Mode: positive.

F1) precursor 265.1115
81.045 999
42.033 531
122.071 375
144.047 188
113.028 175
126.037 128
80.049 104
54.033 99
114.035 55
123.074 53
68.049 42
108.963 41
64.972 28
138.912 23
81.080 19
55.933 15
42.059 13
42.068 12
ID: Level 2: Thiamine | C12H17N4OS | [M]+ | Cc1ncc(C[n+]2csc(CCO)c2C)c(=N)[nH]1. Compound class: Organoheterocyclic compounds / Diazines. RT = 85 s

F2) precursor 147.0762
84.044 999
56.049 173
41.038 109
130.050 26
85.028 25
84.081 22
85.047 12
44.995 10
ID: The precursor loses H3N (ammonia) to 130.050. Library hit: Glutamine; C5H10N2O3; [M+H]+; C(N)(CCC(N)=O)C(=O)O. RT = 90 s

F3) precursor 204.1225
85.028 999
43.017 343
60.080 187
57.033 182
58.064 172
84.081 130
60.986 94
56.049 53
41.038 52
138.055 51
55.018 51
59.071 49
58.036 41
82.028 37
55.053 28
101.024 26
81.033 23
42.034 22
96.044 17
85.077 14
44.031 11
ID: Neutral formula C9H17NO4 ([M+H]+); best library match Acetylcarnitine, SMILES CC(=O)OC(CC(=O)[O-])C[N+](C)(C)C. Lipid shorthand: CAR 2:0. Compound class: Lipids and lipid-like molecules > Fatty Acyls. RT = 101 s

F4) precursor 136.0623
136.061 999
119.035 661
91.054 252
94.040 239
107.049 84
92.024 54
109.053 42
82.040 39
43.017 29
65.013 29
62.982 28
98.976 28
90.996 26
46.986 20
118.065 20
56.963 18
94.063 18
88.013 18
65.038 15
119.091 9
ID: The ion is C5H6N5+. Likely class: Imidazopyrimidines. Confidence 1.00. RT = 124 s

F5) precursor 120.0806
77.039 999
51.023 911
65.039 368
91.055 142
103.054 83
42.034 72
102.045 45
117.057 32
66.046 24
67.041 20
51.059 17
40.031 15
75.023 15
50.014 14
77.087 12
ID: Main product ions: 91.055 C7H7+, 77.039 C6H5+, 65.039 C5H5+, 51.023 C4H3+. The ion is C8H10N+. Likely class: Benzene and substituted derivatives. Confidence 1.00. RT = 135 s

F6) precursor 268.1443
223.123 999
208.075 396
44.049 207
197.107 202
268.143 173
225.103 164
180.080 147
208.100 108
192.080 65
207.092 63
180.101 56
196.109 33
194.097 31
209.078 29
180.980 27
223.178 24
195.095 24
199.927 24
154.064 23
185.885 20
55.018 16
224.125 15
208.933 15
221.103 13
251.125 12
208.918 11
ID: C16H17N3O, seen as [M+H]+. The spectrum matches Isolysergic acid amide, CN1CC(C(N)=O)C=C2c3cccc4[nH]cc(c34)CC21 (MSI level 2). Compound class: Alkaloids and derivatives / Ergoline and derivatives. RT = 192 s

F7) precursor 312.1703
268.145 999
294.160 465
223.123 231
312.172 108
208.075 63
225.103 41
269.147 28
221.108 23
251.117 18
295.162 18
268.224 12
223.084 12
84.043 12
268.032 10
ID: Fragment formulas: 294.160 C18H20N3O+, 268.145 C16H18N3O+, 223.123 C15H15N2+, 208.075 C14H10NO+. The ion is C18H22N3O2+. Likely class: Ergoline and derivatives. Confidence 1.00. RT = 195 s

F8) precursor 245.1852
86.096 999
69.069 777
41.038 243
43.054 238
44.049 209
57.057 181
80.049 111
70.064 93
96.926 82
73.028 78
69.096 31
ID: Fragment formulas: 86.096 C5H12N+, 80.049 C5H6N+, 69.069 C5H9+, 44.049 C2H6N+, 43.054 C3H7+, 41.038 C3H5+. C12H25N2O3+; most likely C12H24N2O3 as [M+H]+. No structure assigned. Likely class: Carboxylic acids and derivatives. Confidence 0.97. RT = 200 s

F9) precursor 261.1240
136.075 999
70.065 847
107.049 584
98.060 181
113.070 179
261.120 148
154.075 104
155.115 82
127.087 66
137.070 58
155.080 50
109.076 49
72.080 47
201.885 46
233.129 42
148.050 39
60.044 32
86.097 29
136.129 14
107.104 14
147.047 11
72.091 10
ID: [M+H]+ of cyclo(tyrosyl-prolyl) (C14H16N2O3); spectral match. O=C1C(Cc2ccc(O)cc2)N=C(O)C2CCCN12. Class: Carboxylic acids and derivatives. RT = 204 s

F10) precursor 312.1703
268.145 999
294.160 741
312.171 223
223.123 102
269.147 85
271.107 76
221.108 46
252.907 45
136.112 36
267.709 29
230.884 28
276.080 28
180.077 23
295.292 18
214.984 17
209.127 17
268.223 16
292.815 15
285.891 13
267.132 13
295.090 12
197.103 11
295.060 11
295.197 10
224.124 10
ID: The ion is C18H22N3O2+. Confidence 1.00. RT = 234 s

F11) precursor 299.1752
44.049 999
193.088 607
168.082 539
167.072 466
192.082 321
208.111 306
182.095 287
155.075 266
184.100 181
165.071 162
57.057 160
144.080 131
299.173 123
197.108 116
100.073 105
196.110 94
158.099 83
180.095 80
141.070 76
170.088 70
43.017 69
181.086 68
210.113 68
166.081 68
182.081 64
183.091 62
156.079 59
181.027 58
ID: The ion is C18H23N2O2+. Confidence 0.97. RT = 275 s

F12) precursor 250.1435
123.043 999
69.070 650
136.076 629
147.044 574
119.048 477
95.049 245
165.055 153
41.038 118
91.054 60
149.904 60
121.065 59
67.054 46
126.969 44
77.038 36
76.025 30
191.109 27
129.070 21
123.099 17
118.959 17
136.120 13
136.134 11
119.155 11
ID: The ion is C14H20NO3+. Likely class: Carboxylic acids and derivatives. Confidence 1.00. RT = 320 s

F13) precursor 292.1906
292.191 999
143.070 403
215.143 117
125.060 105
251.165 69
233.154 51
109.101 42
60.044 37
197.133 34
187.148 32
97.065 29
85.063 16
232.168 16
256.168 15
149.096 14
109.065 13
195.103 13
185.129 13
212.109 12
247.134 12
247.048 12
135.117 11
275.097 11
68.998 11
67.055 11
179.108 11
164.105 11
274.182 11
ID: Peaks explained: 233.154 C15H21O2+, 215.143 C15H19O+, 143.070 C7H11O3+, 125.060 C7H9O2+, 109.101 C8H13+, 60.044 C2H6NO+. Best ion formula, uncertain: C17H26NO3+. Confidence 0.80. RT = 386 s

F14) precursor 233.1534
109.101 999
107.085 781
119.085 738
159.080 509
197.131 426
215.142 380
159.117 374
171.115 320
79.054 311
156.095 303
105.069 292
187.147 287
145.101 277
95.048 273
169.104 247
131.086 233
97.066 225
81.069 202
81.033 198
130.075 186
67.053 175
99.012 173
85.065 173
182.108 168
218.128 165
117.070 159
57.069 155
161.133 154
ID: Assigned ions: 109.101 C8H13+, 107.085 C8H11+. The ion is C15H21O2+. Confidence 1.00. RT = 386 s

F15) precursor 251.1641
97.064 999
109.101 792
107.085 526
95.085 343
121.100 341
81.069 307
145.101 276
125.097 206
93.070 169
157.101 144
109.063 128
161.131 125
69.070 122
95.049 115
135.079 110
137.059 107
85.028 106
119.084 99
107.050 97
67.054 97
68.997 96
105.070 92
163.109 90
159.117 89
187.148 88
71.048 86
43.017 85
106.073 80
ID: C15H23O3+; most likely C15H22O3 as [M+H]+. No structure assigned. Confidence 0.93. RT = 390 s.
Possible structures for C15H22O3 [M+H]+ (probability): isotrichodermol, CC1=CC2OC3C(O)CC(C)(C2(C)CC1)C31CO1 (14%) | none of these (86%)

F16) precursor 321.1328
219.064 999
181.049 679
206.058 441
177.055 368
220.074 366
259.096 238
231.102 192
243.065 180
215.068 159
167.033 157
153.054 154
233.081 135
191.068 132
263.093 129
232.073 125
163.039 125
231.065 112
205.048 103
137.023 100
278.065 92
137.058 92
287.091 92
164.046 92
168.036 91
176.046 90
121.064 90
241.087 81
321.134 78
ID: Assigned ions: 259.096 C15H15O4+, 243.065 C14H11O4+, 231.102 C14H15O3+, 219.064 C12H11O4+, 181.049 C9H9O4+, 167.033 C8H7O4+. C17H21O6+; most likely C17H20O6 as [M+H]+. No structure assigned. Likely class: Benzopyrans. Confidence 0.95. RT = 412 s.
Possible structures for C17H20O6 [M+H]+ (probability): COc1cc(OC)c2c(=O)cc(CCCCCC(=O)O)oc2c1 (in silico) (15%) | Penithochromone I, COC(=O)CCCCc1cc(=O)c2c(OC)cc(OC)cc2o1 (8%) | none of these (77%)

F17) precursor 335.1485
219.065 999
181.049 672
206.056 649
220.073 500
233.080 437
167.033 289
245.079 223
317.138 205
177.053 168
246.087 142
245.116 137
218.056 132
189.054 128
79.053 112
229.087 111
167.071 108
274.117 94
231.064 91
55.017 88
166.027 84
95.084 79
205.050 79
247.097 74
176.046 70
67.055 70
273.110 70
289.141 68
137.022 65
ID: C18H23O6+; most likely C18H22O6 as [M+H]+. No structure assigned. Likely class: Benzopyrans. Confidence 0.98. RT = 444 s.
Possible structures for C18H22O6 [M+H]+ (probability): 7-(5,7-dimethoxy-4-oxochromen-2-yl)heptanoic acid, COc1cc(OC)c2c(=O)cc(CCCCCCC(=O)O)oc2c1 (44%) | none of these (56%)

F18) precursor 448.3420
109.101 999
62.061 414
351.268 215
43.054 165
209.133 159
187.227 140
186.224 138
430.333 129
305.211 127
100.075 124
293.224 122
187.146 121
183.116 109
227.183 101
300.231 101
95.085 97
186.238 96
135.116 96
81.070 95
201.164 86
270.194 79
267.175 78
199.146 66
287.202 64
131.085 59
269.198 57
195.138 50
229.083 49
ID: The ion is C27H46NO4+. Confidence 0.96. RT = 502 s

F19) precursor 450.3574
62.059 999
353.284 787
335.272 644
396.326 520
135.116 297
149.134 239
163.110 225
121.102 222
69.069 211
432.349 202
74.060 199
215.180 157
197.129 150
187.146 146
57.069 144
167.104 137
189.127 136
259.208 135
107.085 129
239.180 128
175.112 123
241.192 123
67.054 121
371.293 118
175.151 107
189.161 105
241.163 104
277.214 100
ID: The ion is C27H48NO4+. Confidence 0.96. RT = 531 s

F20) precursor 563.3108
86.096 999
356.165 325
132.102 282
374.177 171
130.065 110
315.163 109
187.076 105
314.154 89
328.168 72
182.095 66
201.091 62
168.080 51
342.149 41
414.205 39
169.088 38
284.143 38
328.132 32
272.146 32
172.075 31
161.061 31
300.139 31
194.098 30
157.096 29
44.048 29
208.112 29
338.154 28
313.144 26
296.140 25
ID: C33H43N2O6+; most likely C33H42N2O6 as [M+H]+. No structure assigned. Confidence 0.97. RT = 549 s

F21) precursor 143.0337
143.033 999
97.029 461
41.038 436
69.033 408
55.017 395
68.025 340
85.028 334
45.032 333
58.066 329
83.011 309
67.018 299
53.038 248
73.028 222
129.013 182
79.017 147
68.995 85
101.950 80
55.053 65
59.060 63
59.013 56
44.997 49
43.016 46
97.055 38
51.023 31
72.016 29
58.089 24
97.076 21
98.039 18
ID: The ion is C6H7O4+. Confidence 0.99. RT = 572 s

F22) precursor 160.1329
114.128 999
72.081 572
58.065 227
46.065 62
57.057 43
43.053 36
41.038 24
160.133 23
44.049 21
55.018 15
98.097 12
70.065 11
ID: Assigned ions: 114.128 C7H16N+, 72.081 C4H10N+, 58.065 C3H8N+, 46.065 C2H8N+. The ion is C8H18NO2+. Likely class: Carboxylic acids and derivatives. Confidence 1.00. RT = 576 s

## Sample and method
Source: Aspergillus section Flavi
Mass spectrometer: Agilent Quadrupole Time-of-Flight LC/MS
Preparation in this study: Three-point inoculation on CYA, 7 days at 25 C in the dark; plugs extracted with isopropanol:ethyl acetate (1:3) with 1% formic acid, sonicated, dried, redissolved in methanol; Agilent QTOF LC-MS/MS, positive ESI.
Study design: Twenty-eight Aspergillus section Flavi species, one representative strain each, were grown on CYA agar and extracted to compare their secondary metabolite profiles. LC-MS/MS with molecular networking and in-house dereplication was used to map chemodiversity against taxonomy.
Time: 7 days
Extract: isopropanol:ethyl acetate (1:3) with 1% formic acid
Medium: Czapek yeast agar (CYA)
Material: agar culture plugs
Study: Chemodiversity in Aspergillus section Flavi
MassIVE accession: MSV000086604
